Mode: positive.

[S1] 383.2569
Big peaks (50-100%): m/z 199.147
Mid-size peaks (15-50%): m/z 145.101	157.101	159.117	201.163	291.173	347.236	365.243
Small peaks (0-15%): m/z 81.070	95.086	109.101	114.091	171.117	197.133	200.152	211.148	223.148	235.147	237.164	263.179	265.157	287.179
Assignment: Composition C25H35O3+; not identified further. Elutes at 9.9 min.
Fragment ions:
  m/z 347.236 C25H31O+ loss of 2 H2O
  m/z 287.179 C22H23+ loss of C3H12O3
  m/z 263.179 C20H23+ loss of C5H12O3
  m/z 237.164 C18H21+ loss of C7H14O3
  m/z 235.147 C18H19+ loss of C7H16O3
  m/z 223.148 C17H19+ loss of C8H16O3
  m/z 211.148 C16H19+ loss of C9H16O3
  m/z 201.163 C15H21+ loss of C10H14O3
  m/z 199.147 C15H19+ loss of C10H16O3
  m/z 197.133 C15H17+ loss of C10H18O3
  m/z 171.117 C13H15+
  m/z 159.117 C12H15+
  m/z 157.101 C12H13+
  m/z 145.101 C11H13+
  m/z 109.101 C8H13+
  m/z 95.086 C7H11+
  m/z 81.070 C6H9+

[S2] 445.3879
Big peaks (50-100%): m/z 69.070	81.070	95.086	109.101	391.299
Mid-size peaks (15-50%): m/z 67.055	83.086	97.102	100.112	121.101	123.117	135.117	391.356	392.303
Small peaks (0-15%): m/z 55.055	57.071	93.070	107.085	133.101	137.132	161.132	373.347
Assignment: Ion C26H53O5+, likely [M+H]+ of C26H52O5; structure open. Elutes at 10.1 min.
Fragment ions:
  m/z 391.356 C26H47O2+ loss of 3 H2O
  m/z 373.347 C26H45O+ loss of H8O4
  m/z 161.132 C12H17+
  m/z 137.132 C10H17+
  m/z 135.117 C10H15+
  m/z 133.101 C10H13+
  m/z 123.117 C9H15+
  m/z 121.101 C9H13+
  m/z 109.101 C8H13+
  m/z 107.085 C8H11+
  m/z 97.102 C7H13+
  m/z 95.086 C7H11+
  m/z 93.070 C7H9+
  m/z 83.086 C6H11+
  m/z 81.070 C6H9+
  m/z 69.070 C5H9+
  m/z 67.055 C5H7+
  m/z 57.071 C4H9+
  m/z 55.055 C4H7+

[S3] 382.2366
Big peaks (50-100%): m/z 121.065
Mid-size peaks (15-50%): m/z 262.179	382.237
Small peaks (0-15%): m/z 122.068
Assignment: Composition C24H32NO3+; not identified further. Elutes at 10.4 min.
Fragment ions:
  m/z 382.237 precursor
  m/z 262.179 C16H24NO2+ loss of C8H8O
  m/z 121.065 C8H9O+

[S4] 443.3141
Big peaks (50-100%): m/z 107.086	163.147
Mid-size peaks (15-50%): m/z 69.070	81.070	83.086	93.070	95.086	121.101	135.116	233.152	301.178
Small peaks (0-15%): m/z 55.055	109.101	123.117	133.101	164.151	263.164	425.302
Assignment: Composition C28H43O4+; not identified further. Elutes at 10.6 min.
Fragment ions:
  m/z 263.164 C16H23O3+ loss of C12H20O
  m/z 163.147 C12H19+
  m/z 135.116 C10H15+
  m/z 133.101 C10H13+
  m/z 123.117 C9H15+
  m/z 121.101 C9H13+
  m/z 109.101 C8H13+
  m/z 107.086 C8H11+
  m/z 95.086 C7H11+
  m/z 93.070 C7H9+
  m/z 83.086 C6H11+
  m/z 81.070 C6H9+
  m/z 69.070 C5H9+
  m/z 55.055 C4H7+

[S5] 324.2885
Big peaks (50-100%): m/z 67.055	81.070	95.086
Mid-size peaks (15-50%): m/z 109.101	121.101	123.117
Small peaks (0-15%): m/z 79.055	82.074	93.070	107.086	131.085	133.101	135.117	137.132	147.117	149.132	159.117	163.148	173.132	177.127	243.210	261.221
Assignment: Composition C20H38NO2+; not identified further. Likely class: Fatty Acyls. Elutes at 10.6 min.
Fragment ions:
  m/z 261.221 C18H29O+ loss of C2H9NO
  m/z 243.210 C18H27+ loss of C2H11NO2
  m/z 177.127 C12H17O+ loss of C8H21NO
  m/z 173.132 C13H17+ loss of C7H21NO2
  m/z 163.148 C12H19+ loss of C8H19NO2
  m/z 159.117 C12H15+ loss of C8H23NO2
  m/z 149.132 C11H17+ loss of C9H21NO2
  m/z 147.117 C11H15+ loss of C9H23NO2
  m/z 137.132 C10H17+ loss of C10H21NO2
  m/z 135.117 C10H15+ loss of C10H23NO2
  m/z 133.101 C10H13+ loss of C10H25NO2
  m/z 131.085 C10H11+ loss of C10H27NO2
  m/z 123.117 C9H15+
  m/z 121.101 C9H13+
  m/z 109.101 C8H13+
  m/z 107.086 C8H11+
  m/z 95.086 C7H11+
  m/z 93.070 C7H9+
  m/z 81.070 C6H9+
  m/z 79.055 C6H7+
  m/z 67.055 C5H7+

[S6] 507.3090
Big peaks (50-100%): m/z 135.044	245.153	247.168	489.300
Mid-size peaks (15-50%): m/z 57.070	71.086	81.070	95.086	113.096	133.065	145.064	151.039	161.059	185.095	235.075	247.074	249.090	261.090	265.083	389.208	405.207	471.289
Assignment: Best ion formula, uncertain: C32H43O5+. Elutes at 10.7 min.
Fragment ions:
  m/z 489.300 C32H41O4+ loss of H2O
  m/z 471.289 C32H39O3+ loss of 2 H2O
  m/z 405.207 C26H29O4+ loss of C6H14O
  m/z 261.090 C18H13O2+
  m/z 249.090 C17H13O2+
  m/z 247.168 C16H23O2+
  m/z 247.074 C17H11O2+
  m/z 245.153 C16H21O2+
  m/z 235.075 C16H11O2+
  m/z 185.095 C13H13O+
  m/z 161.059 C10H9O2+
  m/z 151.039 C8H7O3+
  m/z 145.064 C10H9O+
  m/z 135.044 C8H7O2+
  m/z 133.065 C9H9O+
  m/z 113.096 C7H13O+
  m/z 95.086 C7H11+
  m/z 81.070 C6H9+
  m/z 71.086 C5H11+
  m/z 57.070 C4H9+

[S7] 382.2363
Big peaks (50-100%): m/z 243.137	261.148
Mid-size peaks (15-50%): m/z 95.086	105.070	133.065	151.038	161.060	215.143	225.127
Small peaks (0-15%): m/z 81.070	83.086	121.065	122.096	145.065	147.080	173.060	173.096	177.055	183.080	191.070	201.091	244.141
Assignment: Best ion formula, uncertain: C24H32NO3+. Elutes at 10.8 min.
Fragment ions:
  m/z 261.148 C16H21O3+ loss of C8H11N
  m/z 243.137 C16H19O2+ loss of C8H13NO
  m/z 225.127 C16H17O+ loss of C8H15NO2
  m/z 215.143 C15H19O+ loss of C9H13NO2
  m/z 201.091 C13H13O2+ loss of C11H19NO
  m/z 191.070 C11H11O3+ loss of C13H21N
  m/z 183.080 C13H11O+ loss of C11H21NO2
  m/z 177.055 C10H9O3+
  m/z 173.096 C12H13O+
  m/z 173.060 C11H9O2+
  m/z 161.060 C10H9O2+
  m/z 151.038 C8H7O3+
  m/z 147.080 C10H11O+
  m/z 145.065 C10H9O+
  m/z 133.065 C9H9O+
  m/z 122.096 C8H12N+
  m/z 121.065 C8H9O+
  m/z 105.070 C8H9+
  m/z 95.086 C7H11+
  m/z 83.086 C6H11+
  m/z 81.070 C6H9+

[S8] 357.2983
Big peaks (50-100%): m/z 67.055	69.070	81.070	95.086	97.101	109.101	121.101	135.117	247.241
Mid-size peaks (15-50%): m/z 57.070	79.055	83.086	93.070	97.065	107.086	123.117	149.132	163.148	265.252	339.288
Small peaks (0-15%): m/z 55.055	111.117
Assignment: Composition C21H41O4+; not identified further. Likely class: Glycerolipids. Elutes at 11.3 min.
Fragment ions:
  m/z 339.288 C21H39O3+ loss of H2O
  m/z 265.252 C18H33O+ loss of C3H8O3
  m/z 247.241 C18H31+ loss of C3H10O4
  m/z 163.148 C12H19+ loss of C9H22O4
  m/z 149.132 C11H17+
  m/z 135.117 C10H15+
  m/z 123.117 C9H15+
  m/z 121.101 C9H13+
  m/z 111.117 C8H15+
  m/z 109.101 C8H13+
  m/z 107.086 C8H11+
  m/z 97.101 C7H13+
  m/z 97.065 C6H9O+
  m/z 95.086 C7H11+
  m/z 93.070 C7H9+
  m/z 83.086 C6H11+
  m/z 81.070 C6H9+
  m/z 79.055 C6H7+
  m/z 69.070 C5H9+
  m/z 67.055 C5H7+
  m/z 57.070 C4H9+
  m/z 55.055 C4H7+

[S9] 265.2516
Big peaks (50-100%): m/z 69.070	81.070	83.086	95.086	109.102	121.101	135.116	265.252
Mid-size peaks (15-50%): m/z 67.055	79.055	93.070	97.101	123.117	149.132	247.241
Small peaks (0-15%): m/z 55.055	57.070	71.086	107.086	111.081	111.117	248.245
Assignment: Composition C18H33O+; not identified further. Likely class: Fatty Acyls. May be an in-source fragment of S8. Elutes at 11.3 min.
Fragment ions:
  m/z 265.252 precursor
  m/z 247.241 C18H31+ loss of H2O
  m/z 149.132 C11H17+ loss of C7H16O
  m/z 135.116 C10H15+ loss of C8H18O
  m/z 123.117 C9H15+ loss of C9H18O
  m/z 121.101 C9H13+ loss of C9H20O
  m/z 111.117 C8H15+ loss of C10H18O
  m/z 111.081 C7H11O+ loss of C11H22
  m/z 109.102 C8H13+ loss of C10H20O
  m/z 107.086 C8H11+ loss of C10H22O
  m/z 97.101 C7H13+ loss of C11H20O
  m/z 95.086 C7H11+ loss of C11H22O
  m/z 93.070 C7H9+ loss of C11H24O
  m/z 83.086 C6H11+ loss of C12H22O
  m/z 81.070 C6H9+ loss of C12H24O
  m/z 79.055 C6H7+ loss of C12H26O
  m/z 71.086 C5H11+ loss of C13H22O
  m/z 69.070 C5H9+ loss of C13H24O
  m/z 67.055 C5H7+ loss of C13H26O
  m/z 57.070 C4H9+
  m/z 55.055 C4H7+

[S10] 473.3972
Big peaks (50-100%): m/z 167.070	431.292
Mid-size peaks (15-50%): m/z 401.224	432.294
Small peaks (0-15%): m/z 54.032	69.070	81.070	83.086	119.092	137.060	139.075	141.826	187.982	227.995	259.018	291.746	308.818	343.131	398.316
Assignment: Composition C31H53O3+; not identified further. Elutes at 11.8 min.
Possible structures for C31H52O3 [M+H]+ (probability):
  alpha-TOCHOPHERYL ACETATE, CC(=O)Oc1c(C)c(C)c2c(c1C)CCC(C)(CCCC(C)CCCC(C)CCCC(C)C)O2: 29%
  not listed: 71%
Fragment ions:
  m/z 167.070 C9H11O3+
  m/z 139.075 C8H11O2+
  m/z 137.060 C8H9O2+
  m/z 83.086 C6H11+
  m/z 81.070 C6H9+
  m/z 69.070 C5H9+

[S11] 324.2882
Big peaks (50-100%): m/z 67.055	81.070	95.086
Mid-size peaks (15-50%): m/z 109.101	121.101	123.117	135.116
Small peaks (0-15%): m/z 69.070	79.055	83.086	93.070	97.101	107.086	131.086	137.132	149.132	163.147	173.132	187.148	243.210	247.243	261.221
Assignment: Composition C20H38NO2+; not identified further. Likely class: Fatty Acyls. Elutes at 12.4 min.
Fragment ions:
  m/z 261.221 C18H29O+ loss of C2H9NO
  m/z 247.243 C18H31+ loss of C2H7NO2
  m/z 243.210 C18H27+ loss of C2H11NO2
  m/z 173.132 C13H17+ loss of C7H21NO2
  m/z 163.147 C12H19+ loss of C8H19NO2
  m/z 149.132 C11H17+ loss of C9H21NO2
  m/z 137.132 C10H17+ loss of C10H21NO2
  m/z 135.116 C10H15+ loss of C10H23NO2
  m/z 131.086 C10H11+ loss of C10H27NO2
  m/z 123.117 C9H15+
  m/z 121.101 C9H13+
  m/z 109.101 C8H13+
  m/z 107.086 C8H11+
  m/z 97.101 C7H13+
  m/z 95.086 C7H11+
  m/z 93.070 C7H9+
  m/z 83.086 C6H11+
  m/z 81.070 C6H9+
  m/z 79.055 C6H7+
  m/z 69.070 C5H9+
  m/z 67.055 C5H7+

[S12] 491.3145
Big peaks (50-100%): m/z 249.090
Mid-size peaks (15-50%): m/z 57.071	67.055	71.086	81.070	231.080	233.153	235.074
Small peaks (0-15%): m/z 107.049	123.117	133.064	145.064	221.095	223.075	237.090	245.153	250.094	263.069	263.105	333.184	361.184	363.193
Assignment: Best ion formula, uncertain: C32H43O4+. Elutes at 12.5 min.
Fragment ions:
  m/z 333.184 C23H25O2+ loss of C9H18O2
  m/z 263.105 C18H15O2+
  m/z 263.069 C17H11O3+
  m/z 249.090 C17H13O2+
  m/z 245.153 C16H21O2+
  m/z 237.090 C16H13O2+
  m/z 235.074 C16H11O2+
  m/z 233.153 C15H21O2+
  m/z 231.080 C17H11O+
  m/z 223.075 C15H11O2+
  m/z 221.095 C16H13O+
  m/z 145.064 C10H9O+
  m/z 133.064 C9H9O+
  m/z 123.117 C9H15+
  m/z 107.049 C7H7O+
  m/z 81.070 C6H9+
  m/z 71.086 C5H11+
  m/z 67.055 C5H7+
  m/z 57.071 C4H9+

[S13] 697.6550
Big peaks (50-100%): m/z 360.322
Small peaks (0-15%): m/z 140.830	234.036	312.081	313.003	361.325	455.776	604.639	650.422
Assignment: Composition C44H86N2NaO2+; not identified further. This ion alone may not settle the call. Elutes at 13.5 min.
Fragment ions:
  m/z 604.639 C41H82NO+ loss of C3H4NNaO
  m/z 360.322 C22H43NNaO+

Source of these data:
The study covers: Bacteria, Fungi
Instrument: Q Exactive Plus
Material: building material coupon swab
Setting: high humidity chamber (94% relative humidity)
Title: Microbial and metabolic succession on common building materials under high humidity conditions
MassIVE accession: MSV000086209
